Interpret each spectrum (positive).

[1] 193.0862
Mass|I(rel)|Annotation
91.0543|10|C7H7+ (C4H6O3 lost)
109.1013|7|C8H13+ (C3O3 lost)
119.0856|34|C9H11+ (C2H2O3 lost)
137.0599|14|C8H9O2+ (C3H4O lost)
137.0961|4|C9H13O+ (C2O2 lost)
147.0805|100|C10H11O+ (CH2O2 lost)
165.0912|32|C10H13O2+ (CO lost)
The ion is C11H13O3+. Confidence 1.00. Retention 347 s.

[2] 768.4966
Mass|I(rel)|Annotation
81.0701|5|C6H9+
87.0443|18|C4H7O2+
89.0599|100|C4H9O2+
99.0806|15|C6H11O+
113.0962|4|
131.0704|5|C6H11O3+
133.0862|69|C6H13O3+
143.1070|5|C8H15O2+
175.0967|4|
177.1124|21|C8H17O4+
327.2012|3|
447.3471|3|
751.4694|5|C34H71O17+ (NH3 lost)
C34H74NO17+; most likely C34H70O17 as [M+NH4]+. No structure assigned. Class: Organooxygen compounds. Confidence 0.92. Retention 348 s.
Possible structures for C34H70O17 [M+NH4]+ (probability): CCC(CO)(COCCOCCOCCOCCOCCOCCOCCO)COCCOCCOCCOCCOCCOCCOCCO (in silico): 7%; CCC(COCCOCCOCCOCCO)(COCCOCCOCCOCCOCCO)COCCOCCOCCOCCOCCO (in silico): 4%; none of these: 89%

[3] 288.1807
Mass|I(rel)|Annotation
81.0703|41|C6H9+
95.0858|52|C7H11+ (C7H15NO5 lost)
117.0548|48|C5H9O3+ (C9H17NO2 lost)
119.0857|49|C9H11+ (C5H15NO5 lost)
165.0916|75|
175.1120|57|C12H15O+ (C2H11NO4 lost)
193.0862|92|C11H13O3+ (C3H13NO2 lost)
193.1222|40|C12H17O2+ (C2H9NO3 lost)
197.1180|51|C11H17O3+ (C3H9NO2 lost)
203.1069|97|C13H15O2+ (CH11NO3 lost)
207.1391|54|C13H19O2+ (CH7NO3 lost)
211.0970|55|C11H15O4+ (C3H11NO lost)
211.1331|41|C12H19O3+ (C2H7NO2 lost)
221.0816|44|
225.1131|68|C12H17O4+ (C2H9NO lost)
235.1335|71|C14H19O3+ (2 H2O + NH3 lost)
239.0922|61|
239.1286|45|C13H19O4+ (CH7NO lost)
253.1073|71|
253.1431|100|C14H21O4+ (H2O + NH3 lost)
271.1206|73|
271.1541|53|C14H23O5+ (NH3 lost)
C14H26NO5+; most likely C14H22O5 as [M+NH4]+. No structure assigned. Confidence 0.95. Retention 348 s.

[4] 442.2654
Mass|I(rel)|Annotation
89.0599|26|C4H9O2+
99.0442|8|C5H7O2+
111.0442|10|C6H7O2+
115.0756|15|C6H11O2+
117.0548|15|C5H9O3+
127.0757|10|C7H11O2+
133.0862|16|C6H13O3+
155.0706|26|C8H11O3+
159.0657|26|C7H11O4+
173.0811|7|C8H13O4+
187.0969|100|C9H15O4+
301.1436|7|
315.1227|7|
329.1387|11|
347.1499|10|
361.1655|10|
375.1447|10|
379.1797|8|
389.1601|13|
393.1552|9|
407.1747|17|
425.1868|10|
C19H40NO10+; most likely C19H36O10 as [M+NH4]+. No structure assigned. Confidence 0.98. Retention 351 s.

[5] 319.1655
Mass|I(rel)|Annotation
122.0602|10|C7H8NO+ (C10H15NO3 lost)
124.0758|4|C7H10NO+ (C10H13NO3 lost)
136.0759|60|C8H10NO+ (C9H13NO3 lost)
138.0915|3|
150.0552|18|C8H8NO2+ (C9H15NO2 lost)
152.0708|31|C8H10NO2+ (C9H13NO2 lost)
164.0708|100|C9H10NO2+ (C8H13NO2 lost)
184.0971|6|C9H14NO3+ (C8H9NO lost)
196.0971|19|C10H14NO3+ (C7H9NO lost)
287.1389|11|C16H19N2O3+ (CH4O lost)
C17H23N2O4+; most likely C17H22N2O4 as [M+H]+. No structure assigned. Confidence 0.92. Retention 352 s.

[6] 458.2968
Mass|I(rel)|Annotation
83.0494|6|C5H7O+
87.0443|8|C4H7O2+
89.0599|100|C4H9O2+
101.0599|8|C5H9O2+
115.0756|90|C6H11O2+
127.0756|49|C7H11O2+
131.0707|3|
133.0862|76|C6H13O3+
177.1125|19|C8H17O4+
221.1387|5|C10H21O5+
409.2438|25|C19H37O9+ (CH7NO lost)
C20H44NO10+; most likely C20H40O10 as [M+NH4]+. No structure assigned. Confidence 0.98. Retention 353 s.

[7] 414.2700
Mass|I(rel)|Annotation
89.0599|22|C4H9O2+
99.0442|9|C5H7O2+
115.0755|17|C6H11O2+
127.0755|100|C7H11O2+
133.0861|14|C6H13O3+
145.0862|7|C7H13O3+
159.1020|10|C8H15O3+
273.1485|7|
291.1231|7|
301.1438|9|
319.1177|9|
319.1545|8|
333.1338|8|
333.1707|9|
347.1497|7|
351.1440|8|
361.1655|10|
365.1230|6|
365.1616|8|
379.1381|12|
379.1766|15|
397.1417|7|
C18H40NO9+; most likely C18H36O9 as [M+NH4]+. No structure assigned. Confidence 0.94. Retention 354 s.

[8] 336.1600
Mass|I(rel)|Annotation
91.0544|6|C7H7+
107.0494|100|C7H7O+
119.0494|37|C8H7O+
124.0760|43|C7H10NO+
137.0599|11|C8H9O2+ (C13H13NO lost)
213.0916|81|C14H13O2+ (C7H9NO lost)
230.1186|10|C14H16NO2+ (C7H6O lost)
301.1415|5|
304.1160|3|
318.1414|3|
318.1718|4|
319.1521|6|
C21H22NO3+; most likely C21H21NO3 as [M+H]+. No structure assigned. Confidence 0.97. Retention 355 s.

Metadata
Source given for the study: environmental samples
MS platform: Q Exactive
Study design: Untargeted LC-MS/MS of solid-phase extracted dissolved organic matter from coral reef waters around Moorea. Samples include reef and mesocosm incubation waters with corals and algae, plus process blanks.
Extract: solid-phase extraction (PPL)
Material: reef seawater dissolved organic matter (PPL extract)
Setting: coral reef, Moorea
Dataset: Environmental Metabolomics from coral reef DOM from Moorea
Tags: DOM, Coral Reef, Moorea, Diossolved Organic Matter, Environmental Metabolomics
